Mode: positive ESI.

{"Id": "F1", "SelectedIonMz": 366.1757, "Charge": "1+", "peakList": [[85.029, 1.00, "C4H5O2+"], [127.039, 0.79, "C6H7O3+"], [105.019, 0.71, "C3H5O4+"], [145.050, 0.47, "C6H9O4+"], [87.008, 0.42, "C3H3O3+"], [97.029, 0.40, "C5H5O2+"], [69.034, 0.37, "C4H5O+"], [231.050, 0.29], [81.034, 0.26, "C5H5O+"], [109.029, 0.24, "C6H5O2+"], [99.045, 0.17, "C5H7O2+"], [159.029, 0.14, "C6H7O5+"], [249.061, 0.09, "C9H13O8+"], [55.019, 0.08, "C3H3O+"], [57.034, 0.07, "C3H5O+"], [73.029, 0.06, "C3H5O2+"], [295.119, 0.06], [61.029, 0.05, "C2H5O2+"]]}
ID: C15H28NO9+; most likely C15H24O9 as [M+NH4]+. No structure assigned. Collision energy 27.5.
Structure candidates for C15H24O9 [M+NH4]+, most likely first: CCC=CCCOC1OC(COC(=O)CC(=O)O)C(O)C(O)C1O: 43%; none of these: 57%

{"Id": "F2", "SelectedIonMz": 366.1761, "Charge": "1+", "peakList": [[85.029, 1.00, "C4H5O2+"], [105.019, 0.88, "C3H5O4+"], [127.039, 0.68, "C6H7O3+"], [87.008, 0.49, "C3H3O3+"], [145.050, 0.37, "C6H9O4+"], [69.034, 0.36, "C4H5O+"], [97.029, 0.31, "C5H5O2+"], [109.029, 0.28, "C6H5O2+"], [231.050, 0.27], [81.034, 0.20, "C5H5O+"], [99.045, 0.13, "C5H7O2+"], [249.061, 0.13, "C9H13O8+"], [159.029, 0.11, "C6H7O5+"], [61.029, 0.06, "C2H5O2+"], [55.019, 0.06, "C3H3O+"], [57.034, 0.05, "C3H5O+"], [73.029, 0.05, "C3H5O2+"], [71.050, 0.05, "C4H7O+"]]}
ID: C15H28NO9+; most likely C15H24O9 as [M+NH4]+. No structure assigned. Collision energy 27.5.
Structure candidates for C15H24O9 [M+NH4]+, most likely first: CCC=CCCOC1OC(COC(=O)CC(=O)O)C(O)C(O)C1O: 43%; none of these: 57%

{"Id": "F3", "SelectedIonMz": 364.2120, "Charge": "1+", "peakList": [[364.211, 1.00, "C20H30NO5+ (precursor)"], [194.117, 0.09, "C11H16NO2+"], [336.217, 0.09, "C19H30NO4+ (loss of CO)"], [292.155, 0.09, "C16H22NO4+ (loss of C4H8O)"], [307.178, 0.03, "C17H25NO4+•"], [57.034, 0.02, "C3H5O+"], [278.175, 0.02, "C16H24NO3+ (loss of C4H6O2)"], [346.198, 0.02], [136.112, 0.02, "C9H14N+"], [140.071, 0.02, "C7H10NO2+"], [308.222, 0.02, "C18H30NO3+ (loss of C2O2)"], [96.081, 0.01, "C6H10N+"], [124.112, 0.01, "C8H14N+"], [170.118, 0.01, "C9H16NO2+"], [82.066, 0.01, "C5H8N+"], [150.128, 0.01, "C10H16N+"], [164.144, 0.01, "C11H18N+"], [308.185, 0.01]]}
ID: C20H30NO5+; most likely C20H29NO5 as [M+H]+. No structure assigned. Collision energy 27.5.

{"Id": "F4", "SelectedIonMz": 358.2225, "Charge": "1+", "peakList": [[358.222, 1.00, "C18H32NO6+ (precursor)"], [340.212, 0.82, "C18H30NO5+ (loss of H2O)"], [84.045, 0.18, "C4H6NO+"], [136.112, 0.14, "C9H14N+"], [322.201, 0.13, "C18H28NO4+ (loss of 2 H2O)"], [70.066, 0.12, "C4H8N+"], [125.096, 0.12, "C8H13O+"], [290.175, 0.11, "C17H24NO3+ (loss of CH8O3)"], [248.165, 0.11, "C15H22NO2+"], [99.044, 0.10, "C5H7O2+"], [130.050, 0.10, "C5H8NO3+"], [266.175, 0.10, "C15H24NO3+ (loss of C3H8O3)"], [314.196, 0.09, "C16H28NO5+ (loss of C2H4O)"], [69.034, 0.09, "C4H5O+"], [341.216, 0.08], [153.091, 0.08, "C9H13O2+"], [86.097, 0.08, "C5H12N+"], [138.091, 0.07, "C8H12NO+"]]}
ID: C18H32NO6+; most likely C18H31NO6 as [M+H]+. No structure assigned. Collision energy 27.5.

{"Id": "F5", "SelectedIonMz": 358.2225, "Charge": "1+", "peakList": [[358.222, 1.00, "C18H32NO6+ (precursor)"], [150.091, 0.36, "C9H12NO+"], [340.211, 0.36, "C18H30NO5+ (loss of H2O)"], [234.149, 0.34], [122.097, 0.19, "C8H12N+"], [70.066, 0.16, "C4H8N+"], [168.102, 0.14, "C9H14NO2+"], [94.066, 0.12, "C6H8N+"], [80.050, 0.11, "C5H6N+"], [326.196, 0.09, "C17H28NO5+ (loss of CH4O)"], [86.097, 0.08, "C5H12N+"], [262.180, 0.07, "C16H24NO2+ (loss of C2H8O4)"], [152.107, 0.07, "C9H14NO+"], [200.128, 0.06, "C10H18NO3+"], [136.112, 0.06, "C9H14N+"], [308.186, 0.06, "C17H26NO4+ (loss of CH6O2)"], [248.165, 0.06, "C15H22NO2+"], [322.201, 0.05, "C18H28NO4+ (loss of 2 H2O)"]]}
ID: C18H32NO6+; most likely C18H31NO6 as [M+H]+. No structure assigned. Collision energy 27.5.

{"Id": "F6", "SelectedIonMz": 366.1759, "Charge": "1+", "peakList": [[85.029, 1.00, "C4H5O2+"], [105.019, 0.93, "C3H5O4+"], [127.039, 0.70, "C6H7O3+"], [87.008, 0.50, "C3H3O3+"], [69.034, 0.39, "C4H5O+"], [97.029, 0.31, "C5H5O2+"], [145.050, 0.30, "C6H9O4+"], [109.029, 0.27, "C6H5O2+"], [81.034, 0.22, "C5H5O+"], [231.050, 0.22], [249.061, 0.13, "C9H13O8+"], [99.045, 0.11, "C5H7O2+"], [159.029, 0.09, "C6H7O5+"], [73.029, 0.07, "C3H5O2+"], [57.034, 0.06, "C3H5O+"], [61.029, 0.05, "C2H5O2+"], [53.040, 0.05, "C4H5+"], [71.050, 0.05, "C4H7O+"]]}
ID: C15H28NO9+; most likely C15H24O9 as [M+NH4]+. No structure assigned. Collision energy 27.5.
Structure candidates for C15H24O9 [M+NH4]+, most likely first: CCC=CCCOC1OC(COC(=O)CC(=O)O)C(O)C(O)C1O: 43%; none of these: 57%

{"Id": "F7", "SelectedIonMz": 360.2172, "Charge": "1+", "peakList": [[360.217, 1.00, "C21H30NO4+ (precursor)"], [137.060, 0.09, "C8H9O2+"], [83.074, 0.06], [247.133, 0.05, "C15H19O3+"], [81.071, 0.05, "C6H9+"], [69.034, 0.05, "C4H5O+"], [162.128, 0.04, "C11H16N+"], [342.207, 0.03, "C21H28NO3+ (loss of H2O)"], [262.180, 0.03, "C16H24NO2+ (loss of C5H6O2)"], [79.055, 0.03, "C6H7+"], [206.118, 0.03, "C12H16NO2+"], [170.118, 0.03, "C9H16NO2+"], [109.065, 0.02, "C7H9O+"], [136.112, 0.02, "C9H14N+"], [120.081, 0.02, "C8H10N+"], [244.170, 0.02, "C16H22NO+"], [250.181, 0.02, "C15H24NO2+"], [97.029, 0.01, "C5H5O2+"]]}
ID: The ion is C21H30NO4+. Collision energy 27.5.

{"Id": "F8", "SelectedIonMz": 364.2120, "Charge": "1+", "peakList": [[219.102, 1.00, "C13H15O3+"], [163.039, 0.55, "C9H7O3+"], [135.044, 0.14, "C8H7O2+"], [79.055, 0.05, "C6H7+"], [220.105, 0.05], [107.049, 0.04, "C7H7O+"], [92.026, 0.02]]}
ID: The ion is C20H30NO5+. Collision energy 27.5.

{"Id": "F9", "SelectedIonMz": 364.2119, "Charge": "1+", "peakList": [[364.211, 1.00, "C20H30NO5+ (precursor)"], [168.138, 0.11, "C10H18NO+"], [266.175, 0.11, "C15H24NO3+ (loss of C5H6O2)"], [346.201, 0.10, "C20H28NO4+ (loss of H2O)"], [194.154, 0.05, "C12H20NO+"], [168.102, 0.05, "C9H14NO2+"], [150.091, 0.05, "C9H12NO+"], [122.097, 0.04, "C8H12N+"], [290.175, 0.04, "C17H24NO3+ (loss of C3H6O2)"], [167.107, 0.04, "C10H15O2+"], [121.102, 0.03, "C9H13+"], [136.112, 0.03, "C9H14N+"], [236.165, 0.02, "C14H22NO2+"], [81.071, 0.02, "C6H9+"], [166.122, 0.02, "C10H16NO+"], [124.112, 0.02, "C8H14N+"], [150.127, 0.02, "C10H16N+"], [149.096, 0.02, "C10H13O+"]]}
ID: C20H30NO5+; most likely C20H29NO5 as [M+H]+. No structure assigned. Collision energy 27.5.

{"Id": "F10", "SelectedIonMz": 360.2172, "Charge": "1+", "peakList": [[360.217, 1.00, "C21H30NO4+ (precursor)"], [137.060, 0.23, "C8H9O2+"], [206.154, 0.12, "C13H20NO+"], [221.117, 0.08, "C13H17O3+"], [234.185, 0.06, "C15H24NO+"], [69.034, 0.05, "C4H5O+"], [81.071, 0.05, "C6H9+"], [107.086, 0.03, "C8H11+"], [262.180, 0.03, "C16H24NO2+ (loss of C5H6O2)"], [109.065, 0.03, "C7H9O+"], [192.175, 0.02, "C13H22N+"], [154.123, 0.02, "C9H16NO+"], [124.088, 0.02], [80.050, 0.01, "C5H6N+"], [111.081, 0.01, "C7H11O+"], [72.082, 0.01, "C4H10N+"], [122.097, 0.01, "C8H12N+"], [85.029, 0.01, "C4H5O2+"]]}
ID: The ion is C21H30NO4+. Collision energy 27.5.

{"Id": "F11", "SelectedIonMz": 360.2171, "Charge": "1+", "peakList": [[262.180, 1.00, "C16H24NO2+ (loss of C5H6O2)"], [360.217, 0.55, "C21H30NO4+ (precursor)"], [220.133, 0.16, "C13H18NO2+"], [122.097, 0.11, "C8H12N+"], [146.096, 0.11, "C10H12N+"], [263.184, 0.07], [202.123, 0.05, "C13H16NO+"], [174.128, 0.04], [206.118, 0.04], [194.118, 0.03], [108.081, 0.03], [150.091, 0.03], [67.055, 0.03], [93.070, 0.02], [94.066, 0.02], [120.081, 0.02], [95.086, 0.02]]}
ID: The ion is C21H30NO4+. Collision energy 27.5.

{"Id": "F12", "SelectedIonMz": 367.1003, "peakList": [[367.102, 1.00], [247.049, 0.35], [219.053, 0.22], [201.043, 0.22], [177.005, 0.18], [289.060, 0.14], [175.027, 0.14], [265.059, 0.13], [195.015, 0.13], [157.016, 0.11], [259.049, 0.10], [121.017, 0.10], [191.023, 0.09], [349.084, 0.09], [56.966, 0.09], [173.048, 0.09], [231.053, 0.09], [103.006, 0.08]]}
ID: No annotation. Collision energy 27.5.

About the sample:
Organism listed for the study: Stemona japonica
Mass spectrometer: Q Exactive
Data set: Reference metabolome of Stemona japonica, several tissues, redundant spectra removed
